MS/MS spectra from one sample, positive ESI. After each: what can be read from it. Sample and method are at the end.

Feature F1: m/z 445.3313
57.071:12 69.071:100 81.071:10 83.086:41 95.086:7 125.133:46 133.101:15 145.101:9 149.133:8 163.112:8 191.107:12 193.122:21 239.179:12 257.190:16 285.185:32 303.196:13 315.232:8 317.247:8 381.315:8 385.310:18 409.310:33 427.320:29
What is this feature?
Ion formula C28H45O4+; adduct and structure open. Confidence 1.00. tR 3357 s.
Peaks: 427.320: C28H43O3+; 409.310: C28H41O2+; 385.310: C26H41O2+; 381.315: C27H41O+; 317.247: C21H33O2+; 315.232: C21H31O2+; 303.196: C19H27O3+; 285.185: C19H25O2+; 257.190: C18H25O+; 239.179: C18H23+; 193.122: C12H17O2+; 191.107: C12H15O2+; 163.112: C11H15O+; 149.133: C11H17+; 145.101: C11H13+; 133.101: C10H13+; 125.133: C9H17+; 95.086: C7H11+; 83.086: C6H11+; 81.071: C6H9+; 69.071: C5H9+; 57.071: C4H9+

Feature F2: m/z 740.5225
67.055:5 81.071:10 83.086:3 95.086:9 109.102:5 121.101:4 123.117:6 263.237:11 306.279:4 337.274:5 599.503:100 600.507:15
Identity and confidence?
[M+H]+ of PE 36:4, C41H74NO8P (rule-based lipid annotation). tR 3344 s.
Peaks: 599.503: C39H67O4+; 337.274: C21H37O3+; 263.237: C18H31O+; 123.117: C9H15+; 109.102: C8H13+; 95.086: C7H11+; 81.071: C6H9+; 67.055: C5H7+

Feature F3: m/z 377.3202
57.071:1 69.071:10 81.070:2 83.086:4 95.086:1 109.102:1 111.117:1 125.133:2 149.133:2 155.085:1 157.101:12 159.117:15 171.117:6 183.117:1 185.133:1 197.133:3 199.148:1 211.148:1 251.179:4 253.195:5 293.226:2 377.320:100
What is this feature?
Ion formula C28H41+; adduct and structure open. Confidence 0.99. tR 3343 s.
Chance of each structure for C28H44O2 [M+H-2H2O]+: CC1=C(C=CC2=CCCC3(C)C2CCC3C(C)C=CC(C)C(C)C)CC(O)CC1O: 6%; CC(C)C(C)C=CC(C)C1CCC2C3=C(CCC21C)C1(C)CCC(O)CC1(O)C=C3 (in silico): 5%; none of these: 89%
Peaks: 377.320: precursor; 293.226: C22H29+; 253.195: C19H25+; 251.179: C19H23+; 211.148: C16H19+; 199.148: C15H19+; 197.133: C15H17+; 185.133: C14H17+; 183.117: C14H15+; 171.117: C13H15+; 159.117: C12H15+; 157.101: C12H13+; 155.085: C12H11+; 149.133: C11H17+; 125.133: C9H17+; 111.117: C8H15+; 109.102: C8H13+; 95.086: C7H11+; 83.086: C6H11+; 81.070: C6H9+; 69.071: C5H9+; 57.071: C4H9+

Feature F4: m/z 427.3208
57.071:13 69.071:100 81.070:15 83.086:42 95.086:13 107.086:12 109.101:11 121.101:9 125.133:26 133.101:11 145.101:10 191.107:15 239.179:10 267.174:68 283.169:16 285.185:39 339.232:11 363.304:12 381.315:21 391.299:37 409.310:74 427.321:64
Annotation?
Ion formula C28H43O3+; adduct and structure open. Confidence 1.00. tR 3342 s.
Peaks: 427.321: precursor; 409.310: C28H41O2+; 391.299: C28H39O+; 381.315: C27H41O+; 339.232: C23H31O2+; 285.185: C19H25O2+; 283.169: C19H23O2+; 267.174: C19H23O+; 239.179: C18H23+; 191.107: C12H15O2+; 145.101: C11H13+; 133.101: C10H13+; 125.133: C9H17+; 121.101: C9H13+; 109.101: C8H13+; 107.086: C8H11+; 95.086: C7H11+; 83.086: C6H11+; 81.070: C6H9+; 69.071: C5H9+; 57.071: C4H9+

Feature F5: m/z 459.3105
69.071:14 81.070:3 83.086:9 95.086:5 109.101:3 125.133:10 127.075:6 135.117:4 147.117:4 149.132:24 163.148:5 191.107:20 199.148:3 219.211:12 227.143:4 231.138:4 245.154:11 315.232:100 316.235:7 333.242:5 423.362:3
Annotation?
Ion formula C28H43O5+; adduct and structure open. Confidence 0.98. tR 3359 s.
Peaks: 333.242: C21H33O3+; 315.232: C21H31O2+; 245.154: C16H21O2+; 231.138: C15H19O2+; 219.211: C16H27+; 191.107: C12H15O2+; 163.148: C12H19+; 149.132: C11H17+; 127.075: C7H11O2+; 125.133: C9H17+; 95.086: C7H11+; 83.086: C6H11+; 69.071: C5H9+

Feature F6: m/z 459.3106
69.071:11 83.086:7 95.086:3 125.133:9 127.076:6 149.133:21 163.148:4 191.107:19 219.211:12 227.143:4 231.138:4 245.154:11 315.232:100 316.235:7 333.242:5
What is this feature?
Ion formula C28H43O5+; adduct and structure open. Likely class: Prenol lipids. Confidence 0.97. tR 3376 s.
Peaks: 333.242: C21H33O3+; 315.232: C21H31O2+; 245.154: C16H21O2+; 231.138: C15H19O2+; 219.211: C16H27+; 191.107: C12H15O2+; 149.133: C11H17+; 127.076: C7H11O2+; 125.133: C9H17+; 83.086: C6H11+; 69.071: C5H9+

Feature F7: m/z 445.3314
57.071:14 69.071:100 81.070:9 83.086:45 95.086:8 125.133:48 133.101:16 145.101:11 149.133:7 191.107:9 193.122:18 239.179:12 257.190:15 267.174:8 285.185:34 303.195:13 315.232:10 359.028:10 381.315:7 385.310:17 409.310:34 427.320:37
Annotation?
Ion formula C28H45O4+; adduct and structure open. Confidence 1.00. tR 3341 s.
Peaks: 427.320: C28H43O3+; 409.310: C28H41O2+; 385.310: C26H41O2+; 381.315: C27H41O+; 315.232: C21H31O2+; 303.195: C19H27O3+; 285.185: C19H25O2+; 257.190: C18H25O+; 239.179: C18H23+; 193.122: C12H17O2+; 191.107: C12H15O2+; 149.133: C11H17+; 145.101: C11H13+; 133.101: C10H13+; 125.133: C9H17+; 95.086: C7H11+; 83.086: C6H11+; 81.070: C6H9+; 69.071: C5H9+; 57.071: C4H9+

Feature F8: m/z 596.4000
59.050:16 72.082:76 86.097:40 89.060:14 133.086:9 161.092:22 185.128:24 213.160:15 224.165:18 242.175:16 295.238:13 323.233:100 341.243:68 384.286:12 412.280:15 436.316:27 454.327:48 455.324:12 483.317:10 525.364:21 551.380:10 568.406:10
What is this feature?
C30H54N5O7+; most likely C30H53N5O7 as [M+H]+. No structure assigned. Likely class: Peptidomimetics. Confidence 0.99. tR 3345 s.
Peaks: 568.406: C29H54N5O6+; 551.380: C29H51N4O6+; 525.364: C27H49N4O6+; 483.317: C24H43N4O6+; 455.324: C23H43N4O5+; 454.327: C24H44N3O5+; 412.280: C21H38N3O5+; 384.286: C20H38N3O4+; 295.238: C17H31N2O2+; 242.175: C13H24NO3+; 224.165: C13H22NO2+; 213.160: C11H21N2O2+; 185.128: C9H17N2O2+; 161.092: C6H13N2O3+; 86.097: C5H12N+; 72.082: C4H10N+; 59.050: C3H7O+

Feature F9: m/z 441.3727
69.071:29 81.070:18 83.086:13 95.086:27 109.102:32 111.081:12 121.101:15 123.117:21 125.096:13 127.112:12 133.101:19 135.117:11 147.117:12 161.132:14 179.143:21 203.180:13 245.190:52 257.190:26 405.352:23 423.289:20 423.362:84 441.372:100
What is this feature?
Ion formula C30H49O2+; adduct and structure open. Confidence 1.00. tR 3362 s.
Peaks: 441.372: precursor; 423.362: C30H47O+; 405.352: C30H45+; 257.190: C18H25O+; 245.190: C17H25O+; 203.180: C15H23+; 179.143: C12H19O+; 161.132: C12H17+; 147.117: C11H15+; 135.117: C10H15+; 133.101: C10H13+; 127.112: C8H15O+; 125.096: C8H13O+; 123.117: C9H15+; 121.101: C9H13+; 111.081: C7H11O+; 109.102: C8H13+; 95.086: C7H11+; 83.086: C6H11+; 81.070: C6H9+; 69.071: C5H9+

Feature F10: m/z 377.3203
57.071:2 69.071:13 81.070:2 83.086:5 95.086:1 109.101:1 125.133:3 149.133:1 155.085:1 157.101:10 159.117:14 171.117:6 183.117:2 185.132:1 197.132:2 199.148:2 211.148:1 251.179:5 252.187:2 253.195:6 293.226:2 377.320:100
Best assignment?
Ion formula C28H41+; adduct and structure open. Confidence 0.99. tR 3359 s.
Chance of each structure for C28H44O2 [M+H-2H2O]+: CC1=C(C=CC2=CCCC3(C)C2CCC3C(C)C=CC(C)C(C)C)CC(O)CC1O: 6%; CC(C)C(C)C=CC(C)C1CCC2C3=C(CCC21C)C1(C)CCC(O)CC1(O)C=C3 (in silico): 5%; none of these: 89%
Peaks: 377.320: precursor; 293.226: C22H29+; 253.195: C19H25+; 252.187: C19H24+•; 251.179: C19H23+; 211.148: C16H19+; 199.148: C15H19+; 197.132: C15H17+; 185.132: C14H17+; 183.117: C14H15+; 171.117: C13H15+; 159.117: C12H15+; 157.101: C12H13+; 155.085: C12H11+; 149.133: C11H17+; 125.133: C9H17+; 109.101: C8H13+; 95.086: C7H11+; 83.086: C6H11+; 81.070: C6H9+; 69.071: C5H9+; 57.071: C4H9+

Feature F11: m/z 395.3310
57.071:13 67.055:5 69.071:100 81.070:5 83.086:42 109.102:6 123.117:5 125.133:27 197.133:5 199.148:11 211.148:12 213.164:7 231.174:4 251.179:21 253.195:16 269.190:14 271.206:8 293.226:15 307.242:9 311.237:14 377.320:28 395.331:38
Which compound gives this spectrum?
Ion formula C28H43O+; adduct and structure open. Confidence 1.00. tR 3372 s.
Peaks: 395.331: precursor; 377.320: C28H41+; 311.237: C22H31O+; 307.242: C23H31+; 293.226: C22H29+; 271.206: C19H27O+; 269.190: C19H25O+; 253.195: C19H25+; 251.179: C19H23+; 213.164: C16H21+; 211.148: C16H19+; 199.148: C15H19+; 197.133: C15H17+; 125.133: C9H17+; 123.117: C9H15+; 109.102: C8H13+; 83.086: C6H11+; 81.070: C6H9+; 69.071: C5H9+; 67.055: C5H7+; 57.071: C4H9+

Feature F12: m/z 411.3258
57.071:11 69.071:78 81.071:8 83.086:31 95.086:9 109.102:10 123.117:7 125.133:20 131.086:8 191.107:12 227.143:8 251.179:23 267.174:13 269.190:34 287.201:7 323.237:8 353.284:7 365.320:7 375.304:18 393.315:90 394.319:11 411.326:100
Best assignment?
Ion formula C28H43O2+; adduct and structure open. Confidence 0.99. tR 3377 s.
Peaks: 411.326: precursor; 393.315: C28H41O+; 375.304: C28H39+; 365.320: C27H41+; 353.284: C25H37O+; 323.237: C23H31O+; 287.201: C19H27O2+; 269.190: C19H25O+; 267.174: C19H23O+; 251.179: C19H23+; 227.143: C16H19O+; 191.107: C12H15O2+; 131.086: C10H11+; 125.133: C9H17+; 123.117: C9H15+; 109.102: C8H13+; 95.086: C7H11+; 83.086: C6H11+; 81.071: C6H9+; 69.071: C5H9+; 57.071: C4H9+

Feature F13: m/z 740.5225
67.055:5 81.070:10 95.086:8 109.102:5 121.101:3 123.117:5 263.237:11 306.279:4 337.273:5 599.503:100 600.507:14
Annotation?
phosphatidylethanolamine; PE 36:4; C41H74NO8P; [M+H]+. tR 3360 s.
Peaks: 599.503: C39H67O4+; 306.279: C20H36NO+; 263.237: C18H31O+; 123.117: C9H15+; 109.102: C8H13+; 95.086: C7H11+; 81.070: C6H9+; 67.055: C5H7+

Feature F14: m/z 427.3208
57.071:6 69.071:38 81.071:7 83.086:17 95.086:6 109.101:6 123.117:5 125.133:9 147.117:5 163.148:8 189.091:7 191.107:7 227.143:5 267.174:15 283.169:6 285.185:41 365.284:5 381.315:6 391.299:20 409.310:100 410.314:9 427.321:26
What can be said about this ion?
Ion formula C28H43O3+; adduct and structure open. Likely class: Steroids and steroid derivatives. Confidence 1.00. tR 3358 s.
Peaks: 427.321: precursor; 409.310: C28H41O2+; 391.299: C28H39O+; 381.315: C27H41O+; 365.284: C26H37O+; 285.185: C19H25O2+; 283.169: C19H23O2+; 267.174: C19H23O+; 227.143: C16H19O+; 191.107: C12H15O2+; 189.091: C12H13O2+; 163.148: C12H19+; 147.117: C11H15+; 125.133: C9H17+; 123.117: C9H15+; 109.101: C8H13+; 95.086: C7H11+; 83.086: C6H11+; 81.071: C6H9+; 69.071: C5H9+; 57.071: C4H9+

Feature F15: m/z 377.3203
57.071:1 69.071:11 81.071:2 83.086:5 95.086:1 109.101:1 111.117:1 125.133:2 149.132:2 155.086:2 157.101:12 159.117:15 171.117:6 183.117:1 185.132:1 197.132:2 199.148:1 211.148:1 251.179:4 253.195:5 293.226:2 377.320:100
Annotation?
Ion formula C28H41+; adduct and structure open. Confidence 0.99. tR 3375 s.
Chance of each structure for C28H44O2 [M+H-2H2O]+: CC1=C(C=CC2=CCCC3(C)C2CCC3C(C)C=CC(C)C(C)C)CC(O)CC1O: 6%; CC(C)C(C)C=CC(C)C1CCC2C3=C(CCC21C)C1(C)CCC(O)CC1(O)C=C3 (in silico): 5%; none of these: 89%
Peaks: 377.320: precursor; 293.226: C22H29+; 253.195: C19H25+; 251.179: C19H23+; 211.148: C16H19+; 199.148: C15H19+; 197.132: C15H17+; 185.132: C14H17+; 183.117: C14H15+; 171.117: C13H15+; 159.117: C12H15+; 157.101: C12H13+; 155.086: C12H11+; 149.132: C11H17+; 125.133: C9H17+; 111.117: C8H15+; 109.101: C8H13+; 95.086: C7H11+; 83.086: C6H11+; 81.071: C6H9+; 69.071: C5H9+; 57.071: C4H9+

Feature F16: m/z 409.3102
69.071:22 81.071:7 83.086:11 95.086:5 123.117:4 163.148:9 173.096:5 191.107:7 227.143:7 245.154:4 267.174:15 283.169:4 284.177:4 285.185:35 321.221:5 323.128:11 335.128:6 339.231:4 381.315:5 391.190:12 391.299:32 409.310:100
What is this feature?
Ion formula C28H41O2+; adduct and structure open. Confidence 1.00. tR 3361 s.
Peaks: 409.310: precursor; 391.299: C28H39O+; 381.315: C27H41O+; 339.231: C23H31O2+; 321.221: C23H29O+; 285.185: C19H25O2+; 284.177: C19H24O2+•; 283.169: C19H23O2+; 267.174: C19H23O+; 245.154: C16H21O2+; 227.143: C16H19O+; 191.107: C12H15O2+; 173.096: C12H13O+; 163.148: C12H19+; 123.117: C9H15+; 95.086: C7H11+; 83.086: C6H11+; 81.071: C6H9+; 69.071: C5H9+

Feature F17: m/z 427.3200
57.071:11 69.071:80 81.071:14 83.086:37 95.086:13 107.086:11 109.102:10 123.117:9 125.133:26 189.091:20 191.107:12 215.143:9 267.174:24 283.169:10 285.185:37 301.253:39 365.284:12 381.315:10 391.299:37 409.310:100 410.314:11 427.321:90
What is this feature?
Ion formula C28H43O3+; adduct and structure open. Confidence 1.00. tR 3374 s.
Peaks: 427.321: precursor; 409.310: C28H41O2+; 391.299: C28H39O+; 381.315: C27H41O+; 365.284: C26H37O+; 301.253: C21H33O+; 285.185: C19H25O2+; 283.169: C19H23O2+; 267.174: C19H23O+; 215.143: C15H19O+; 191.107: C12H15O2+; 189.091: C12H13O2+; 125.133: C9H17+; 123.117: C9H15+; 109.102: C8H13+; 107.086: C8H11+; 95.086: C7H11+; 83.086: C6H11+; 81.071: C6H9+; 69.071: C5H9+; 57.071: C4H9+

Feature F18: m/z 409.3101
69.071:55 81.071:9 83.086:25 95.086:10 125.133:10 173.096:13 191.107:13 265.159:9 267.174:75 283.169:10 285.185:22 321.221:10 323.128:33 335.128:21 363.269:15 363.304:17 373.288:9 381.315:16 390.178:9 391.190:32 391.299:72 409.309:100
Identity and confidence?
Ion formula C28H41O2+; adduct and structure open. Likely class: Steroids and steroid derivatives. Confidence 1.00. tR 3345 s.
Peaks: 409.309: precursor; 391.299: C28H39O+; 381.315: C27H41O+; 363.269: C26H35O+; 321.221: C23H29O+; 285.185: C19H25O2+; 283.169: C19H23O2+; 267.174: C19H23O+; 265.159: C19H21O+; 191.107: C12H15O2+; 173.096: C12H13O+; 125.133: C9H17+; 95.086: C7H11+; 83.086: C6H11+; 81.071: C6H9+; 69.071: C5H9+

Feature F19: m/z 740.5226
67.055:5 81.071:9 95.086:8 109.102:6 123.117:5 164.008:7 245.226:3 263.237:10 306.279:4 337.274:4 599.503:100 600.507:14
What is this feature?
Level 3: PE 36:4 | C41H74NO8P | [M+H]+. tR 3328 s.
Peaks: 599.503: C39H67O4+; 306.279: C20H36NO+; 263.237: C18H31O+; 123.117: C9H15+; 109.102: C8H13+; 95.086: C7H11+; 81.071: C6H9+; 67.055: C5H7+

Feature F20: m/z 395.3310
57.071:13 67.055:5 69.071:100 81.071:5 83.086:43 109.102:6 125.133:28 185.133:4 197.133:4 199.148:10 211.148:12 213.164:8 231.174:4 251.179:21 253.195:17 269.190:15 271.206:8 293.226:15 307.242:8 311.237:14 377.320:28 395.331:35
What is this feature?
C28H43O+; most likely C28H42O as [M+H]+. No structure assigned. Confidence 0.76. tR 3355 s.
Chance of each structure: CC(C)C(C)C=CC(C)C1CC=C2C3=C(CCC21C)C1(C)CCC(O)CC1=CC3 as [M+H]+: 18%; Cerevisterol, CC(C)C(C)C=CC(C)C1CCC2C3=CC(O)C4(O)CC(O)CCC4(C)C3CCC21C as [M+H-2H2O]+: 14%; none of these: 68%
Peaks: 395.331: precursor; 377.320: C28H41+; 311.237: C22H31O+; 307.242: C23H31+; 293.226: C22H29+; 271.206: C19H27O+; 269.190: C19H25O+; 253.195: C19H25+; 251.179: C19H23+; 231.174: C16H23O+; 213.164: C16H21+; 211.148: C16H19+; 199.148: C15H19+; 197.133: C15H17+; 185.133: C14H17+; 125.133: C9H17+; 109.102: C8H13+; 83.086: C6H11+; 81.071: C6H9+; 69.071: C5H9+; 67.055: C5H7+; 57.071: C4H9+

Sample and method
Organism: Aspergillus nidulans
Acquired on: Q Exactive
Preparation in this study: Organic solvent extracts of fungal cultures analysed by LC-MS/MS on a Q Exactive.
Strain: FGSC A4
Extract: organic solvent extract
Genotype: wild type
Study: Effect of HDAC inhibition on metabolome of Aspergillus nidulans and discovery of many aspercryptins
